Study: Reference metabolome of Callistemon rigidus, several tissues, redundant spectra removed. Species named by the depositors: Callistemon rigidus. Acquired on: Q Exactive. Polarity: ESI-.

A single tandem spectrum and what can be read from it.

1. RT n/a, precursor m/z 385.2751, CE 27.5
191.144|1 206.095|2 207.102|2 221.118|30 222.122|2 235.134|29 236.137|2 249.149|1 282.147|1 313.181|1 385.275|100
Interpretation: Best ion formula, uncertain: C25H37O3-. Confidence 0.81.
Peaks: 191.144 C13H19O-; 207.102 C12H15O3-; 221.118 C13H17O3-; 235.134 C14H19O3-; 313.181 C20H25O3- loss of C5H12; 385.275 precursor
